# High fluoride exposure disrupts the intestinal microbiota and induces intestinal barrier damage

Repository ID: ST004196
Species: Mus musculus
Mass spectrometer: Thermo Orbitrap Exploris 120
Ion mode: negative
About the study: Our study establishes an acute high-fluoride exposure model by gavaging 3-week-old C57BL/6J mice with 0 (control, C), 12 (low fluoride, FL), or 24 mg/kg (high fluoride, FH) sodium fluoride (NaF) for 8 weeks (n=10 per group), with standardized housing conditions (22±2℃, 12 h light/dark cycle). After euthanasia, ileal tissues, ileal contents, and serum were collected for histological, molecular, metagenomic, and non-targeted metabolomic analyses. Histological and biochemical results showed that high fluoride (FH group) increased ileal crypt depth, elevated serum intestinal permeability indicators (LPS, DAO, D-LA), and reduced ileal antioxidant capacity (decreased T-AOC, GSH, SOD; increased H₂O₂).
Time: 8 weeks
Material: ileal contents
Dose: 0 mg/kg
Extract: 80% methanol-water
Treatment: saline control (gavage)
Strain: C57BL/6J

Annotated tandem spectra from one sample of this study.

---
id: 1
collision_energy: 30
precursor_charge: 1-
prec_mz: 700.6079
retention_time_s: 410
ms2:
  - [116.9282, 486]
  - [255.2319, 170]
  - [267.2326, 332]
  - [279.2327, 139]
  - [284.2596, 180]
  - [309.3152, 243]
  - [354.3368, 336]
  - [355.3206, 1707, "C22H43O3-"]
  - [398.3628, 1046, "C24H48NO3-"]
  - [410.3630, 953, "C25H48NO3-"]
  - [618.5831, 129]
  - [636.5912, 188]
  - [654.6025, 10000, "C40H80NO5- (loss of CH2O2)"]
  - [655.6061, 1028]
ID: Ion formula C41H82NO7-; adduct and structure open. (p = 1.00)

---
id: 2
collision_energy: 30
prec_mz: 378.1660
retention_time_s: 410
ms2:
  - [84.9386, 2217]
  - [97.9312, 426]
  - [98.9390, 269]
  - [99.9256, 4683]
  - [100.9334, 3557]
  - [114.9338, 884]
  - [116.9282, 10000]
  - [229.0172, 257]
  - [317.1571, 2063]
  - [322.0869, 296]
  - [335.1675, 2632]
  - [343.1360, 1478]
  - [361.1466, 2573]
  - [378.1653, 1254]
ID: Unassigned.

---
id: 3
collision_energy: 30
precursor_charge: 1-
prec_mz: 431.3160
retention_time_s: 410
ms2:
  - [100.9335, 129]
  - [101.9335, 92]
  - [102.9317, 127]
  - [122.0370, 94, "C7H6O2-•"]
  - [135.0449, 500, "C8H7O2-"]
  - [295.2638, 200, "C19H35O2-"]
  - [413.3033, 121]
  - [431.3152, 10000, "C27H43O4- precursor"]
ID: Ion formula C27H43O4-; adduct and structure open. (p = 0.98)

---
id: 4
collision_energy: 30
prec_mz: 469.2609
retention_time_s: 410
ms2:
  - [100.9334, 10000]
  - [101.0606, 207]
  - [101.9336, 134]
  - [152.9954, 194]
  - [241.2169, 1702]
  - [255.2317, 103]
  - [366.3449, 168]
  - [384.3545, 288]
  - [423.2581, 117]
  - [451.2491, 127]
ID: Unassigned.

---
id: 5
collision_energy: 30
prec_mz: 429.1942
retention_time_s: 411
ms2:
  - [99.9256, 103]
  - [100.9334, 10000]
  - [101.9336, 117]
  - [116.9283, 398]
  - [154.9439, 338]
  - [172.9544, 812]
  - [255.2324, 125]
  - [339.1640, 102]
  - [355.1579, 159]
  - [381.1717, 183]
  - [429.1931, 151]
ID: Unassigned.

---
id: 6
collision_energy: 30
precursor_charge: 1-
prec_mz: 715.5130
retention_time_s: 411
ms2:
  - [89.0243, 274]
  - [152.9956, 406]
  - [255.2325, 2402, "C16H31O2-"]
  - [256.2359, 975]
  - [279.2324, 1005, "C18H31O2-"]
  - [280.2337, 293]
  - [389.2679, 489, "C24H37O4-"]
  - [407.2792, 1124, "C24H39O5-"]
  - [597.4866, 364]
  - [668.6187, 598]
  - [669.5074, 10000, "C42H69O6- (loss of CH2O2)"]
  - [669.6186, 526]
  - [670.5108, 873]
  - [697.5740, 426]
ID: Ion formula C43H71O8-; adduct and structure open. (p = 0.96)

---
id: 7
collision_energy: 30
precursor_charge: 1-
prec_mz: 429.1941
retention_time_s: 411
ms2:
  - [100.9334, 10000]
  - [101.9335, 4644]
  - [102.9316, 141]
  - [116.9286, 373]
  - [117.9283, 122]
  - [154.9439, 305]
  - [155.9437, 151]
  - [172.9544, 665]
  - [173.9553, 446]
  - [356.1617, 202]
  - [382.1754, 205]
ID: Unknown.

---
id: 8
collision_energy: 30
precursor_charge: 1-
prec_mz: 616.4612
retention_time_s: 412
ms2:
  - [343.3040, 133]
  - [350.2359, 10000, "C17H36NO4S-"]
  - [351.2392, 475]
  - [364.2516, 1713, "C18H38NO4S-"]
  - [616.4609, 3982, "C34H66NO6S- precursor"]
ID: Likely formula C34H67NO6S ([M-H]-, ion C34H66NO6S-). (p = 0.92)

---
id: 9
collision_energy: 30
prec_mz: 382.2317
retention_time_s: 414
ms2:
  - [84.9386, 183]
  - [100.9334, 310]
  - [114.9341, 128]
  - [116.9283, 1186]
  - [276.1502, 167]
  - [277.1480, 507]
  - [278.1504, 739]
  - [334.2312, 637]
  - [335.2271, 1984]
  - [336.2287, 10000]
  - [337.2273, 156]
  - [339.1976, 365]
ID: Not annotated.

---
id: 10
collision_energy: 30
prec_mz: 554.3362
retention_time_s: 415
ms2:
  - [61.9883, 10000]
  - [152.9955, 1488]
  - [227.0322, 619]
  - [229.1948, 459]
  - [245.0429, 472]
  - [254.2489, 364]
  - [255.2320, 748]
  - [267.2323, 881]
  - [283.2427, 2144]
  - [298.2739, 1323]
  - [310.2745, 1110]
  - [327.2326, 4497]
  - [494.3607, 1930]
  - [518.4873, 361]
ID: Not annotated.

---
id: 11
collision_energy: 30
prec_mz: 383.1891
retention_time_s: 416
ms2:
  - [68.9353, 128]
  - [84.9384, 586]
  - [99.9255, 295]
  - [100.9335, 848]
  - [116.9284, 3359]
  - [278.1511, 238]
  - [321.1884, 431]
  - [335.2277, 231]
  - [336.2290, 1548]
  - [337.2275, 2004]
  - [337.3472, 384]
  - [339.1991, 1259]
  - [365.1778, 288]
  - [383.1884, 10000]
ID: No confident match or formula.

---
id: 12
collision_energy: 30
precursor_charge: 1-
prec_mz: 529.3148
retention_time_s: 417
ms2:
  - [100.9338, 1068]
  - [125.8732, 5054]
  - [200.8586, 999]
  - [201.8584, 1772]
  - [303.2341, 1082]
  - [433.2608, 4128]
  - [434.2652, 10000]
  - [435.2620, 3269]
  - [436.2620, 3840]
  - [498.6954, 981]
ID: Unassigned.

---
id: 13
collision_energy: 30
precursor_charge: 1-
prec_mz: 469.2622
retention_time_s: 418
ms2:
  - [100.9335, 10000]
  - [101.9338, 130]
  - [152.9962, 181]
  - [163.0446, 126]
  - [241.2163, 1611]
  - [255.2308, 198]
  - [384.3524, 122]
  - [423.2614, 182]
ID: Unknown.

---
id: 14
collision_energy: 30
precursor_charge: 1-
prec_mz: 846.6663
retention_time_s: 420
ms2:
  - [89.0242, 8696, "C3H5O3-"]
  - [101.0242, 6958, "C4H5O3-"]
  - [112.9857, 1486]
  - [113.0243, 3889, "C5H5O3-"]
  - [116.9284, 948]
  - [119.0348, 7754, "C4H7O4-"]
  - [131.0348, 868, "C5H7O4-"]
  - [179.0565, 1949, "C6H11O6-"]
  - [339.3263, 2213, "C22H43O2-"]
  - [355.3235, 2046, "C25H41N-•"]
  - [382.3674, 998, "C24H48NO2-"]
  - [394.3681, 7412, "C25H48NO2-"]
  - [439.3976, 909]
  - [638.6080, 10000, "C40H80NO4-"]
ID: Ion formula C47H92NO11-; adduct and structure open. (p = 0.97)

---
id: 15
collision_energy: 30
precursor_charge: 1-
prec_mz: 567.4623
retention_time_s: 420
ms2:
  - [63.0523, 219]
  - [182.8866, 115]
  - [269.2115, 2888, "C16H29O3-"]
  - [283.2641, 906, "C18H35O2-"]
  - [287.2222, 1548, "C16H31O4-"]
  - [297.2428, 10000, "C18H33O3-"]
  - [298.2467, 424]
  - [508.3401, 397]
  - [567.4619, 4797, "C34H63O6- precursor"]
ID: Ion formula C34H63O6-; adduct and structure open. (p = 0.99)

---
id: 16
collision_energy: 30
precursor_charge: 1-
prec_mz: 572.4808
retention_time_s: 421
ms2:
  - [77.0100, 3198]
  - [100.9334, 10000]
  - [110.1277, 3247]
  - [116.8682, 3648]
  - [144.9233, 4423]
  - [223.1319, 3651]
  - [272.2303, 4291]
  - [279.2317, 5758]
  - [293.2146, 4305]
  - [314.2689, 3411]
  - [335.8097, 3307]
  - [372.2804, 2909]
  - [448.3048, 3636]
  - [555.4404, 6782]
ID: No annotation.

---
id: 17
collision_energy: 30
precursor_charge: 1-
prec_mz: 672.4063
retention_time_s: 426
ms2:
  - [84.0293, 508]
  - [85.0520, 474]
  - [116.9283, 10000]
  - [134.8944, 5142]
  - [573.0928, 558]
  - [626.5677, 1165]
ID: No confident match or formula.

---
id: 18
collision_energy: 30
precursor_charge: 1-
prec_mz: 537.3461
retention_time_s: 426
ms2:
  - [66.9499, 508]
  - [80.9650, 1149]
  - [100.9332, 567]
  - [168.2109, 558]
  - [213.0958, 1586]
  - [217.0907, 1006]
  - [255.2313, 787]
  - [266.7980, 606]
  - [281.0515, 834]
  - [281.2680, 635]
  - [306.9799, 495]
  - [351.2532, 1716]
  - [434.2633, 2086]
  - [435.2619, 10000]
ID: Not annotated.

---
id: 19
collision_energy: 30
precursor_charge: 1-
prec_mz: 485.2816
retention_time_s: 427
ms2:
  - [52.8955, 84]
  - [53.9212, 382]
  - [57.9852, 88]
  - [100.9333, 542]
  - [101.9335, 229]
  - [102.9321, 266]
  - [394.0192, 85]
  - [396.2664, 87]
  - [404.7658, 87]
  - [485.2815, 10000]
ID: Unknown.

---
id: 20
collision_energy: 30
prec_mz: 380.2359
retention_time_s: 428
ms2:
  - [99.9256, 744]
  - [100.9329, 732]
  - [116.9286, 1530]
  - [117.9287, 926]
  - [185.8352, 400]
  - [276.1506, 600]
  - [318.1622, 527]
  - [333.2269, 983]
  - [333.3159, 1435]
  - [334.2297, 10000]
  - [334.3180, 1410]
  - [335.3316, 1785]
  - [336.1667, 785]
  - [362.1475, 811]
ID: Unassigned.

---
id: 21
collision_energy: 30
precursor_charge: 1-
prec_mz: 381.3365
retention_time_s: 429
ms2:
  - [335.2263, 85]
  - [335.3313, 1205, "C23H43O- (loss of CH2O2)"]
  - [381.3359, 10000, "C24H45O3- precursor"]
ID: Ion formula C24H45O3-; adduct and structure open. Likely class: Fatty Acyls. (p = 1.00)

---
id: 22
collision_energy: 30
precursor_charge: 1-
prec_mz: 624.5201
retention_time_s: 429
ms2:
  - [255.2323, 837, "C16H31O2-"]
  - [267.2325, 4543, "C17H31O2-"]
  - [278.2486, 1079, "C18H32NO-"]
  - [279.2323, 3901, "C18H31O2-"]
  - [304.2635, 886, "C20H34NO-"]
  - [320.2578, 863]
  - [322.2746, 6689, "C20H36NO2-"]
  - [334.2743, 6201, "C21H36NO2-"]
  - [512.4814, 408, "C35H62NO-"]
  - [542.4940, 1942, "C36H64NO2- (loss of CH6O4)"]
  - [546.4849, 597]
  - [560.5079, 876]
  - [578.5141, 10000, "C36H68NO4- (loss of CH2O2)"]
  - [579.5179, 916]
ID: Ion formula C37H70NO6-; adduct and structure open. (p = 0.99)

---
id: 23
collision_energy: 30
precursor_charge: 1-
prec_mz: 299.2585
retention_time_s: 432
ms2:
  - [124.0153, 59]
  - [187.9407, 107]
  - [253.2530, 1912, "C17H33O- (loss of CH2O2)"]
  - [281.2472, 86, "C18H33O2- (loss of H2O)"]
  - [299.2584, 10000, "C18H35O3- precursor"]
ID: Ion formula C18H35O3-; adduct and structure open. (p = 1.00)

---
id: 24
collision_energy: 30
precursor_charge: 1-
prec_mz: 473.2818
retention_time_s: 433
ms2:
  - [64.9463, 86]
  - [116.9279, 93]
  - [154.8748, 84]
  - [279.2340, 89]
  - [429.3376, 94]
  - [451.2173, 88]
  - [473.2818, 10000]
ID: No annotation.

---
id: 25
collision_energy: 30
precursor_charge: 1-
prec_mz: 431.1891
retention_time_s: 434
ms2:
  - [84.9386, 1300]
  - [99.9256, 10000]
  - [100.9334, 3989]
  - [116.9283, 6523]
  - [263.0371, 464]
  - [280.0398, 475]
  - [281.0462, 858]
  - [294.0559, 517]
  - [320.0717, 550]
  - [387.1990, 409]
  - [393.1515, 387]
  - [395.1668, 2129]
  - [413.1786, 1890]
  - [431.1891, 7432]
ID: Unknown.

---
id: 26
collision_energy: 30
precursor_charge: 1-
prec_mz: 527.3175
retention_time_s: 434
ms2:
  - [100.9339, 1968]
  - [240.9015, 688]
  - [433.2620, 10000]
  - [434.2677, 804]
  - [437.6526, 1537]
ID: Unassigned.

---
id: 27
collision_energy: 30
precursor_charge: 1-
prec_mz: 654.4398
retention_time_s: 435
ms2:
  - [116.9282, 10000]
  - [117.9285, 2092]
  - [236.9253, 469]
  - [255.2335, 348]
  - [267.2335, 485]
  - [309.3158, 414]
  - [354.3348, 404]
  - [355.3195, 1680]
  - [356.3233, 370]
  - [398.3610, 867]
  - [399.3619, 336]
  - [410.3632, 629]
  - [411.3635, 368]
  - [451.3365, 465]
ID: Unassigned.

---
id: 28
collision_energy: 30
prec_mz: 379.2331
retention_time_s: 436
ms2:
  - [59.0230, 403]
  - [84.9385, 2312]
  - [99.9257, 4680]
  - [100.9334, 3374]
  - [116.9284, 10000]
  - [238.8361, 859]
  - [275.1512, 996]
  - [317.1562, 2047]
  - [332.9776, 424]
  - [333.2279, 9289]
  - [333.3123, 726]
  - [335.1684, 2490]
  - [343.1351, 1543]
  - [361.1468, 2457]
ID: Unassigned.

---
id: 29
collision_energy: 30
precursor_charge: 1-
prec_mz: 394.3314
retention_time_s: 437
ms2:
  - [89.8794, 161]
  - [130.0871, 9087, "C6H12NO2-"]
  - [350.3414, 934, "C23H44NO- (loss of CO2)"]
  - [394.3319, 10000, "C24H44NO3- precursor"]
ID: Likely formula C24H45NO3 ([M-H]-, ion C24H44NO3-). Likely class: Carboxylic acids and derivatives. (p = 0.99)

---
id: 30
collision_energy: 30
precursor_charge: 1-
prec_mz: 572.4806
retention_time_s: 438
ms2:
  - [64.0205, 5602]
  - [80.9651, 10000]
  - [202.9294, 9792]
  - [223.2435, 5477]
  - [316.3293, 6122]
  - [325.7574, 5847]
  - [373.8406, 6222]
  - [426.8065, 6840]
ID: No annotation.

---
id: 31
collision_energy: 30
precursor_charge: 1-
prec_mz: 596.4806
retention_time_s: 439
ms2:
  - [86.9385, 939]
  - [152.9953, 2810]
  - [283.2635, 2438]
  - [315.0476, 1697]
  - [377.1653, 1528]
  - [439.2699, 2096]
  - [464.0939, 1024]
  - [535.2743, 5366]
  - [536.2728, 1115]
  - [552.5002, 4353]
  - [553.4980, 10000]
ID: Unassigned.

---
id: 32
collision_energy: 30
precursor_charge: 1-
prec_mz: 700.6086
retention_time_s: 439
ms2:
  - [116.9284, 753]
  - [128.0099, 206]
  - [255.2335, 246]
  - [267.2326, 307]
  - [279.2312, 327]
  - [309.3155, 296]
  - [316.2864, 161]
  - [354.3377, 291]
  - [355.3207, 1898, "C22H43O3-"]
  - [398.3633, 1091, "C24H48NO3-"]
  - [410.3622, 949, "C25H48NO3-"]
  - [636.5934, 257]
  - [654.6030, 10000, "C40H80NO5- (loss of CH2O2)"]
  - [655.6108, 1000]
ID: Ion formula C41H82NO7-; adduct and structure open. (p = 1.00)

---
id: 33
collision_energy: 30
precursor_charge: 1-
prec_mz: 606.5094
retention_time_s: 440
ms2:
  - [236.9257, 292]
  - [237.2220, 1740, "C16H29O-"]
  - [261.2221, 820, "C18H29O-"]
  - [263.2373, 1625, "C18H31O-"]
  - [278.2482, 1024, "C18H32NO-"]
  - [279.2320, 1170, "C18H31O2-"]
  - [304.2639, 6821, "C20H34NO-"]
  - [320.2589, 1175, "C20H34NO2-"]
  - [499.1519, 303]
  - [512.4816, 536, "C35H62NO- (loss of C2H6O4)"]
  - [528.4762, 1219, "C35H62NO2- (loss of C2H6O3)"]
  - [530.4929, 2120, "C35H64NO2- (loss of C2H4O3)"]
  - [560.5038, 10000, "C36H66NO3- (loss of CH2O2)"]
  - [570.5086, 489]
ID: Ion formula C37H68NO5-; adduct and structure open. (p = 1.00)
